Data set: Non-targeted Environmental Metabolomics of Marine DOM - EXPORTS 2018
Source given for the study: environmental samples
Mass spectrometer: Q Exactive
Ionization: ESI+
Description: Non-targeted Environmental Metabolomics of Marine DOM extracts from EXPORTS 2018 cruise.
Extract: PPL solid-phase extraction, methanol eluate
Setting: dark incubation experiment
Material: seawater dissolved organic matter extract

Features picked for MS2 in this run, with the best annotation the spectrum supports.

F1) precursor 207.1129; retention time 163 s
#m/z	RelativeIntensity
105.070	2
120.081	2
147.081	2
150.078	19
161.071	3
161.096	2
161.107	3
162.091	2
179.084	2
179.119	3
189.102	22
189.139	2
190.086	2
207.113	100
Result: Ion formula C11H15N2O2+; adduct and structure open.
Annotated peaks: m/z 105.070 C8H9+; m/z 120.081 C8H10N+ (loss of C3H5NO2); m/z 147.081 C10H11O+ (loss of CH4N2O); m/z 161.071 C9H9N2O+ (loss of C2H6O); m/z 161.107 C10H13N2+ (loss of CH2O2); m/z 162.091 C10H12NO+ (loss of CH3NO); m/z 179.119 C10H15N2O+ (loss of CO); m/z 189.102 C11H13N2O+ (loss of H2O); m/z 190.086 C11H12NO2+ (loss of NH3); m/z 207.113 C11H15N2O2+ (precursor)

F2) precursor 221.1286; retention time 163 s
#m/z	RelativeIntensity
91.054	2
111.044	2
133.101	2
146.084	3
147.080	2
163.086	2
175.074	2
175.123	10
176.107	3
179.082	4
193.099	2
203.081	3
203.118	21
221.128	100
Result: Likely formula C12H16N2O2 ([M+H]+, ion C12H17N2O2+).
Annotated peaks: m/z 91.054 C7H7+; m/z 111.044 C6H7O2+; m/z 133.101 C10H13+ (loss of C2H4N2O2); m/z 146.084 C9H10N2+•; m/z 147.080 C10H11O+ (loss of C2H6N2O); m/z 163.086 C9H11N2O+ (loss of C3H6O); m/z 175.123 C11H15N2+ (loss of CH2O2); m/z 176.107 C11H14NO+ (loss of CH3NO); m/z 179.082 C9H11N2O2+ (loss of C3H6); m/z 203.118 C12H15N2O+ (loss of H2O); m/z 221.128 C12H17N2O2+ (precursor)

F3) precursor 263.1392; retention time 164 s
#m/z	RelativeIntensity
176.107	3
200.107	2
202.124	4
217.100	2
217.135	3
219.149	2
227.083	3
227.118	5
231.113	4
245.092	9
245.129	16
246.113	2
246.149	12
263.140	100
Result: Ion formula C14H19N2O3+; adduct and structure open. Possibly formed in the source.
Annotated peaks: m/z 176.107 C11H14NO+ (loss of C3H5NO2); m/z 200.107 C13H14NO+ (loss of CH5NO2); m/z 202.124 C13H16NO+ (loss of CH3NO2); m/z 219.149 C13H19N2O+ (loss of CO2); m/z 227.118 C14H15N2O+ (loss of 2 H2O); m/z 231.113 C13H15N2O2+ (loss of CH4O); m/z 245.129 C14H17N2O2+ (loss of H2O); m/z 246.113 C14H16NO3+ (loss of NH3); m/z 263.140 C14H19N2O3+ (precursor)
